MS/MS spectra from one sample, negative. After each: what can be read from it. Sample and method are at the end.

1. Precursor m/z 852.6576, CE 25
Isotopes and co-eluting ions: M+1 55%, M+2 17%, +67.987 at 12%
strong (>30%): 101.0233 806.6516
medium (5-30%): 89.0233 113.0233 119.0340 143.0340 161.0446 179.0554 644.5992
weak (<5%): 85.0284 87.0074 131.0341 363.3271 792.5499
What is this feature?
Composition C49H90NO10-; not identified further. Class: Sphingolipids. Confidence 0.99. It comes off at 11.3 min.
Peak assignments: m/z 806.6516 C48H88NO8- (loss of CH2O2) | m/z 644.5992 C42H78NO3- | m/z 363.3271 C24H43O2- | m/z 179.0554 C6H11O6- | m/z 161.0446 C6H9O5- | m/z 143.0340 C6H7O4- | m/z 119.0340 C4H7O4- | m/z 113.0233 C5H5O3-

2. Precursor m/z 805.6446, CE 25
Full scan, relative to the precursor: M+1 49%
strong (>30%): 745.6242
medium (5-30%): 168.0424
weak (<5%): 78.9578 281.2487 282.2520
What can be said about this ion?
Level 3: SM 38:0;O2 | C43H89N2O6P | [M+HCOO]-. It comes off at 11.3 min.
Peak assignments: m/z 745.6242 C42H86N2O6P- (loss of C2H4O2) | m/z 168.0424 C4H11NO4P-

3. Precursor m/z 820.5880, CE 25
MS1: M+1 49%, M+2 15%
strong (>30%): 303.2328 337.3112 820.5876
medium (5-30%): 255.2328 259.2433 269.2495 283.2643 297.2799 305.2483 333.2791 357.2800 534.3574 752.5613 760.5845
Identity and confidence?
Level 3: PE 20:4_22:1 | C47H84NO8P | [M-H]-. Chain lengths come from the fragments; sn-positions and double-bond positions are open. It comes off at 11.2 min.
Peak assignments: m/z 820.5876 C47H83NO8P- precursor | m/z 752.5613 C43H79NO7P- (loss of C4H4O) | m/z 534.3574 C27H53NO7P- | m/z 357.2800 C24H37O2- | m/z 337.3112 C22H41O2- | m/z 333.2791 C22H37O2- | m/z 305.2483 C20H33O2- | m/z 303.2328 C20H31O2- | m/z 297.2799 C19H37O2- | m/z 283.2643 C18H35O2- | m/z 259.2433 C19H31- | m/z 255.2328 C16H31O2-

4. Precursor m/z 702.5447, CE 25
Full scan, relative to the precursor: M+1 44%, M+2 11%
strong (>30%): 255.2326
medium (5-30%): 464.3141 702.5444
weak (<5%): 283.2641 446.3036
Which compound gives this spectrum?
Composition C39H77NO7P-; not identified further. Class: Glycerophospholipids. Confidence 0.99. It comes off at 11.7 min.
Peak assignments: m/z 702.5444 C39H77NO7P- precursor | m/z 464.3141 C23H47NO6P- | m/z 255.2326 C16H31O2-

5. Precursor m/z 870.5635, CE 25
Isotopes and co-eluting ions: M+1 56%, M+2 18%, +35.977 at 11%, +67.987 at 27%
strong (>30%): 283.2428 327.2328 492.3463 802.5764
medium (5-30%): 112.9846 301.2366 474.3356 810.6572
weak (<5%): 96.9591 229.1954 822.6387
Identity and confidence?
[M-H+HCOONa]- of PE O-42:7, C47H82NO7P. This ion alone may not settle the call. Confidence 0.91. It comes off at 11.4 min.
Peak assignments: m/z 802.5764 C47H81NO7P- (loss of CHNaO2) | m/z 327.2328 C22H31O2- | m/z 283.2428 C21H31- | m/z 229.1954 C17H25- | m/z 112.9846 C2H2NaO4-

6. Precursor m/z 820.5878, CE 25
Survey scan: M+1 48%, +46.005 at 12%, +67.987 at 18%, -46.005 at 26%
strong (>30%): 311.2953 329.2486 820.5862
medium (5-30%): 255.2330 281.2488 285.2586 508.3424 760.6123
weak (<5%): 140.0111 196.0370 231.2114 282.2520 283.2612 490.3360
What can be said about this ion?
Lipid: PE 20:0_22:5 (C47H84NO8P, [M-H]-). It comes off at 11.6 min.
Peak assignments: m/z 820.5862 C47H83NO8P- precursor | m/z 329.2486 C22H33O2- | m/z 311.2953 C20H39O2- | m/z 285.2586 C21H33- | m/z 281.2488 C18H33O2- | m/z 255.2330 C16H31O2-

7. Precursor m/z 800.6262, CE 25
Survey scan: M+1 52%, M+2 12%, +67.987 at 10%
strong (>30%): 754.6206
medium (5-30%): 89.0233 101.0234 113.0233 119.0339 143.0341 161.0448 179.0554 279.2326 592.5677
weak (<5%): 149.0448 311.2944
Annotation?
Composition C45H86NO10-; not identified further. Confidence 0.99. It comes off at 11.2 min.
Peak assignments: m/z 754.6206 C44H84NO8- (loss of CH2O2) | m/z 592.5677 C38H74NO3- | m/z 279.2326 C18H31O2- | m/z 179.0554 C6H11O6- | m/z 161.0448 C6H9O5- | m/z 143.0341 C6H7O4- | m/z 119.0339 C4H7O4- | m/z 101.0234 C4H5O3-

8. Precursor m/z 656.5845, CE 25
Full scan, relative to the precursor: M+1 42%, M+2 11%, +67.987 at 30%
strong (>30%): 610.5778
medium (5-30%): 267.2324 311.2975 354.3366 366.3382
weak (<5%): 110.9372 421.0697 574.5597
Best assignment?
Composition C39H78NO6-; not identified further. Class: Sphingolipids. Confidence 1.00. It comes off at 11.6 min.
Peak assignments: m/z 610.5778 C38H76NO4- (loss of CH2O2) | m/z 366.3382 C23H44NO2- | m/z 354.3366 C22H44NO2- | m/z 267.2324 C17H31O2-

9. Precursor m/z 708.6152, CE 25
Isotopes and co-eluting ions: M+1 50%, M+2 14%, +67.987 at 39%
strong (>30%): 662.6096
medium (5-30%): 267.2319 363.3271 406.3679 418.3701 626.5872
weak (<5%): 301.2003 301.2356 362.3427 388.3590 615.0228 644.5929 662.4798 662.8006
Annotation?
Composition C43H82NO6-; not identified further. Class: Sphingolipids. Confidence 0.99. It comes off at 11.8 min.
Peak assignments: m/z 662.6096 C42H80NO4- (loss of CH2O2) | m/z 626.5872 C42H76NO2- (loss of CH6O4) | m/z 406.3679 C26H48NO2- | m/z 388.3590 C26H46NO- | m/z 363.3271 C24H43O2- | m/z 267.2319 C17H31O2-

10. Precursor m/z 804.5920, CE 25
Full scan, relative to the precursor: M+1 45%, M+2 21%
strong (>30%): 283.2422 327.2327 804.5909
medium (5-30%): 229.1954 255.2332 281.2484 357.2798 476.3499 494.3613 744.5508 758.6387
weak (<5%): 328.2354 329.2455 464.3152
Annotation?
[M-H]- of PE O-42:6, C47H84NO7P. Confidence 0.91. It comes off at 11.6 min.
Peak assignments: m/z 804.5909 C47H83NO7P- precursor | m/z 494.3613 C25H53NO6P- | m/z 476.3499 C25H51NO5P- | m/z 357.2798 C24H37O2- | m/z 327.2327 C22H31O2- | m/z 283.2422 C21H31- | m/z 281.2484 C18H33O2- | m/z 255.2332 C16H31O2- | m/z 229.1954 C17H25-

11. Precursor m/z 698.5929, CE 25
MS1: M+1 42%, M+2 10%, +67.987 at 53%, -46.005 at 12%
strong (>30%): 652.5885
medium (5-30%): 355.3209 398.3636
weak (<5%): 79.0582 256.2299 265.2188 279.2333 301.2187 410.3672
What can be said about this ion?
Composition C41H80NO7-; not identified further. Class: Sphingolipids. Confidence 1.00. It comes off at 11.8 min.
Peak assignments: m/z 652.5885 C40H78NO5- (loss of CH2O2) | m/z 398.3636 C24H48NO3- | m/z 355.3209 C22H43O3-

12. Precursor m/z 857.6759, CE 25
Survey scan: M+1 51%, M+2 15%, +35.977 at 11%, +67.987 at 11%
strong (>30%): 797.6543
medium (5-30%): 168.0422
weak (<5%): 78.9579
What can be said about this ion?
Fragments are those of a sphingomyelin. Mass fits SM 42:2;O2, C47H93N2O6P, as [M+HCOO]-. It comes off at 11.4 min.
Peak assignments: m/z 797.6543 C46H90N2O6P- (loss of C2H4O2) | m/z 168.0422 C4H11NO4P-

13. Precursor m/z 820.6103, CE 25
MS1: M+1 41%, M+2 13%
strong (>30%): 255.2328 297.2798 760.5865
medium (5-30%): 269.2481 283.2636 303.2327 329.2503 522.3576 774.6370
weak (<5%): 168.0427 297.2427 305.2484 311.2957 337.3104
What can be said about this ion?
Level 3: PC 35:0 | C43H86NO8P | [M+HCOO]-. It comes off at 11.4 min.
Peak assignments: m/z 760.5865 C42H83NO8P- (loss of C2H4O2) | m/z 337.3104 C22H41O2- | m/z 303.2327 C20H31O2- | m/z 297.2798 C19H37O2- | m/z 283.2636 C18H35O2- | m/z 269.2481 C17H33O2- | m/z 255.2328 C16H31O2-

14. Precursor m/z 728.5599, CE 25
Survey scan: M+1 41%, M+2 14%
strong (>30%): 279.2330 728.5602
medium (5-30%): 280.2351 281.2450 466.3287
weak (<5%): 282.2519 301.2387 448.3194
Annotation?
Ion C41H79NO7P-, likely [M-H]- of C41H80NO7P; structure open. Class: Glycerophospholipids. Confidence 0.99. It comes off at 11.2 min.
Peak assignments: m/z 728.5602 C41H79NO7P- precursor | m/z 466.3287 C23H49NO6P- | m/z 279.2330 C18H31O2-

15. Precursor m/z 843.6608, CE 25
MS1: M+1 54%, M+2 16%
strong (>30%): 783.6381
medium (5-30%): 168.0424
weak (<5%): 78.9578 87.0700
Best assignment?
Lipid: SM 41:2;O2 (C46H91N2O6P, [M+HCOO]-). It comes off at 11.4 min.
Peak assignments: m/z 783.6381 C45H88N2O6P- (loss of C2H4O2) | m/z 168.0424 C4H11NO4P-

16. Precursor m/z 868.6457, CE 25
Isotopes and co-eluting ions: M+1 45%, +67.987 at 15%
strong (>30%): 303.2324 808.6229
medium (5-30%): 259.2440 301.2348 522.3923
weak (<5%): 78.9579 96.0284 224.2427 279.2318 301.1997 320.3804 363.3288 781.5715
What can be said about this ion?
Composition C49H91NO9P-; not identified further. Class: Glycerophospholipids. Confidence 0.99. It comes off at 11.6 min.
Peak assignments: m/z 808.6229 C47H87NO7P- (loss of C2H4O2) | m/z 522.3923 C27H57NO6P- | m/z 303.2324 C20H31O2- | m/z 279.2318 C18H31O2-

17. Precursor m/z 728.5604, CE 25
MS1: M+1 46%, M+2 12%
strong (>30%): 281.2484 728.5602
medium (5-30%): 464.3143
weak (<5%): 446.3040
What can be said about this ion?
Composition C41H79NO7P-; not identified further. Class: Glycerophospholipids. Confidence 1.00. It comes off at 11.8 min.
Peak assignments: m/z 728.5602 C41H79NO7P- precursor | m/z 464.3143 C23H47NO6P- | m/z 281.2484 C18H33O2-

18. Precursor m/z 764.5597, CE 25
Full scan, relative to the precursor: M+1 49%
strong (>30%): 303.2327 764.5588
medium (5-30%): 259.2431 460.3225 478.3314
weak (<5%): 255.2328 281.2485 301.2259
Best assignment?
Ion C44H79NO7P-, likely [M-H]- of C44H80NO7P; structure open. Class: Glycerophospholipids. Confidence 0.99. It comes off at 11.2 min.
Peak assignments: m/z 764.5588 C44H79NO7P- precursor | m/z 303.2327 C20H31O2- | m/z 259.2431 C19H31-

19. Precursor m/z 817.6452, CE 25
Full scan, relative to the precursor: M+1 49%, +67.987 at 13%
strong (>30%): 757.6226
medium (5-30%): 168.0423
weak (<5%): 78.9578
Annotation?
[M+HCOO]- of SM 39:1;O2, C44H89N2O6P. Confidence 0.99. It comes off at 11.5 min.
Peak assignments: m/z 757.6226 C43H86N2O6P- (loss of C2H4O2) | m/z 168.0423 C4H11NO4P-

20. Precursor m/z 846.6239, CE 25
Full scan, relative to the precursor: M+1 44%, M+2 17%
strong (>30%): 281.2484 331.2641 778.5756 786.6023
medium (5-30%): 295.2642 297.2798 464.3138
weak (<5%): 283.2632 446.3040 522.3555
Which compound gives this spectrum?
Lipid: PC 18:1_19:0 (C45H88NO8P, [M+HCOO]-). It comes off at 11.5 min.
Peak assignments: m/z 786.6023 C44H85NO8P- (loss of C2H4O2) | m/z 778.5756 C45H81NO7P- (loss of CH8O3) | m/z 464.3138 C23H47NO6P- | m/z 446.3040 C23H45NO5P- | m/z 331.2641 C22H35O2- | m/z 297.2798 C19H37O2- | m/z 295.2642 C19H35O2- | m/z 283.2632 C18H35O2- | m/z 281.2484 C18H33O2-

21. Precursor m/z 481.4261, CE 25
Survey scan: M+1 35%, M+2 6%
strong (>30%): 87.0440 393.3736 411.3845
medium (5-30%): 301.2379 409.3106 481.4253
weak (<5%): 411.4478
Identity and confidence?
Composition C30H57O4-; not identified further. Class: Fatty Acyls. Confidence 1.00. It comes off at 11.5 min.
Peak assignments: m/z 481.4253 C30H57O4- precursor | m/z 411.3845 C26H51O3- (loss of C4H6O) | m/z 393.3736 C26H49O2- (loss of C4H8O2) | m/z 301.2379 C17H33O4-

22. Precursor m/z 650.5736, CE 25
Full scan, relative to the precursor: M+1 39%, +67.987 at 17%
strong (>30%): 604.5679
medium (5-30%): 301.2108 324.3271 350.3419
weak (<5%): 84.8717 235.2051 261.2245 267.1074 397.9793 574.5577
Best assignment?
Composition C40H76NO5-; not identified further. Confidence 1.00. It comes off at 11.8 min.
Peak assignments: m/z 604.5679 C39H74NO3- (loss of CH2O2) | m/z 574.5577 C38H72NO2- (loss of C2H4O3) | m/z 350.3419 C23H44NO- | m/z 324.3271 C21H42NO-

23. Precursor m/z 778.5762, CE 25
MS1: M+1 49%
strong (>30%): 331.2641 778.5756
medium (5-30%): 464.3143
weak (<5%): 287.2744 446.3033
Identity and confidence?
[M-H]- of PE O-40:5, C45H82NO7P. Confidence 0.98. It comes off at 11.5 min.
Peak assignments: m/z 778.5756 C45H81NO7P- precursor | m/z 464.3143 C23H47NO6P- | m/z 331.2641 C22H35O2-

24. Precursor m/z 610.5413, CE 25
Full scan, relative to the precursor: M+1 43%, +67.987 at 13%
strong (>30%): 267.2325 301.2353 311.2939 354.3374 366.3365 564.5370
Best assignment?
Composition C37H72NO5-; not identified further. Class: Sphingolipids. Confidence 0.99. It comes off at 11.7 min.
Peak assignments: m/z 564.5370 C36H70NO3- (loss of CH2O2) | m/z 366.3365 C23H44NO2- | m/z 354.3374 C22H44NO2- | m/z 267.2325 C17H31O2-

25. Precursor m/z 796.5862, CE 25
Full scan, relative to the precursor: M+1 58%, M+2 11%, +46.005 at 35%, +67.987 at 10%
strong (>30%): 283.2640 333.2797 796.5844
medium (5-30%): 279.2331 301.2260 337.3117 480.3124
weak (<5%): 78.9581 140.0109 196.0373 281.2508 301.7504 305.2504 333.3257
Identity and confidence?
phosphatidylethanolamine; PE 18:0_22:3; C45H84NO8P; [M-H]-. It comes off at 11.5 min.
Peak assignments: m/z 796.5844 C45H83NO8P- precursor | m/z 337.3117 C22H41O2- | m/z 333.2797 C22H37O2- | m/z 283.2640 C18H35O2- | m/z 279.2331 C18H31O2-

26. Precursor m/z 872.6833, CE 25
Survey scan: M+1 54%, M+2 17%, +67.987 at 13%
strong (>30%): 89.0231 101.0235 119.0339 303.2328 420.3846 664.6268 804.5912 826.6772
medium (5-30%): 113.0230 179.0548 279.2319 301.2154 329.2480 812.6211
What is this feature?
Composition C49H94NO11-; not identified further. Confidence 0.92. It comes off at 11.8 min.
Peak assignments: m/z 826.6772 C48H92NO9- (loss of CH2O2) | m/z 420.3846 C27H50NO2- | m/z 329.2480 C22H33O2- | m/z 303.2328 C20H31O2- | m/z 279.2319 C18H31O2- | m/z 119.0339 C4H7O4- | m/z 101.0235 C4H5O3-

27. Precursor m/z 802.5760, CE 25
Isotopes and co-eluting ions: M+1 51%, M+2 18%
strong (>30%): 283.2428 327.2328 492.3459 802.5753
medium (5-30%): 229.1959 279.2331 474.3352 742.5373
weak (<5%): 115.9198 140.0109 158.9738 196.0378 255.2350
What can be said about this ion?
Composition C47H81NO7P-; not identified further. Confidence 0.99. It comes off at 11.5 min.
Peak assignments: m/z 802.5753 C47H81NO7P- precursor | m/z 492.3459 C25H51NO6P- | m/z 474.3352 C25H49NO5P- | m/z 327.2328 C22H31O2- | m/z 283.2428 C21H31- | m/z 279.2331 C18H31O2- | m/z 229.1959 C17H25-

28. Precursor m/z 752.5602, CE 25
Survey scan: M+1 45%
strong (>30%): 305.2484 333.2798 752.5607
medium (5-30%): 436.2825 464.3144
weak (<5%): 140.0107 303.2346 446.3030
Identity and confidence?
Ion C43H79NO7P-, likely [M-H]- of C43H80NO7P; structure open. Class: Glycerophospholipids. Confidence 0.98. It comes off at 11.2 min.
Peak assignments: m/z 752.5607 C43H79NO7P- precursor | m/z 464.3144 C23H47NO6P- | m/z 436.2825 C21H43NO6P- | m/z 333.2798 C22H37O2- | m/z 305.2484 C20H33O2-

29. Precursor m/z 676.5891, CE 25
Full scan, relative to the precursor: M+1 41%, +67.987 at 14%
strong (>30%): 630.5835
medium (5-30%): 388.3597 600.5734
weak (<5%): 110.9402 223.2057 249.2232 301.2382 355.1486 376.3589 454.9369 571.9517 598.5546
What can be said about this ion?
Composition C42H78NO5-; not identified further. Confidence 1.00. It comes off at 11.8 min.
Peak assignments: m/z 630.5835 C41H76NO3- (loss of CH2O2) | m/z 600.5734 C40H74NO2- (loss of C2H4O3) | m/z 598.5546 C40H72NO2- (loss of C2H6O3) | m/z 223.2057 C15H27O-

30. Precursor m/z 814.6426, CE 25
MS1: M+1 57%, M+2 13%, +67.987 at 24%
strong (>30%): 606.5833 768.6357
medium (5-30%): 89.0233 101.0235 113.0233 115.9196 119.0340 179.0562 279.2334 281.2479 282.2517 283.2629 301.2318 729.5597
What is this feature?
Composition C46H88NO10-; not identified further. Confidence 0.97. It comes off at 11.8 min.
Peak assignments: m/z 768.6357 C45H86NO8- (loss of CH2O2) | m/z 606.5833 C39H76NO3- | m/z 281.2479 C18H33O2- | m/z 279.2334 C18H31O2- | m/z 179.0562 C6H11O6- | m/z 119.0340 C4H7O4- | m/z 113.0233 C5H5O3- | m/z 101.0235 C4H5O3- | m/z 89.0233 C3H5O3-

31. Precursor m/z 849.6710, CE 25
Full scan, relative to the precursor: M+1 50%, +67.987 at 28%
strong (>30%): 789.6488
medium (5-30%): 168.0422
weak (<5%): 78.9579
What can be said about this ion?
[M+HCOO]- of SM 40:0;O3, C45H93N2O7P. Confidence 0.99. It comes off at 11.4 min.
Peak assignments: m/z 789.6488 C44H90N2O7P- (loss of C2H4O2) | m/z 168.0422 C4H11NO4P-

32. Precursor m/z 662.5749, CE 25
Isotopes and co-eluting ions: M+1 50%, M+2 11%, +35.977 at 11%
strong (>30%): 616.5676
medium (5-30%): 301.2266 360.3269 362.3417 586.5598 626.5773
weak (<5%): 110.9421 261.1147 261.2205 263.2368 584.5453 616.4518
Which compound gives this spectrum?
Composition C41H76NO5-; not identified further. Class: Sphingolipids. Confidence 0.99. It comes off at 11.2 min.
Peak assignments: m/z 616.5676 C40H74NO3- (loss of CH2O2) | m/z 362.3417 C24H44NO- | m/z 360.3269 C24H42NO-

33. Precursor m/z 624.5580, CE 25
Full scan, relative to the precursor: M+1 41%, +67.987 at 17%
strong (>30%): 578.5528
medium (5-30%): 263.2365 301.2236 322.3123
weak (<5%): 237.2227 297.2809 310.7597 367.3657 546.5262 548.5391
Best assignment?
Composition C38H74NO5-; not identified further. Class: Sphingolipids. Confidence 1.00. It comes off at 11.5 min.
Peak assignments: m/z 578.5528 C37H72NO3- (loss of CH2O2) | m/z 548.5391 C36H70NO2- (loss of C2H4O3)

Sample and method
Source: Mus musculus
Instrument: Thermo Q Exactive Plus Orbitrap
Run details: method: negative mode, reversed phase C18; material: liver; treatment: 24 h fasting then N-acetylcysteine; time: 3 h NAC; genotype: wild type; chromatography: Reversed phase; ACQUITY UPLC CSH C18 (100 x 2.1mm,1.7um)
Title: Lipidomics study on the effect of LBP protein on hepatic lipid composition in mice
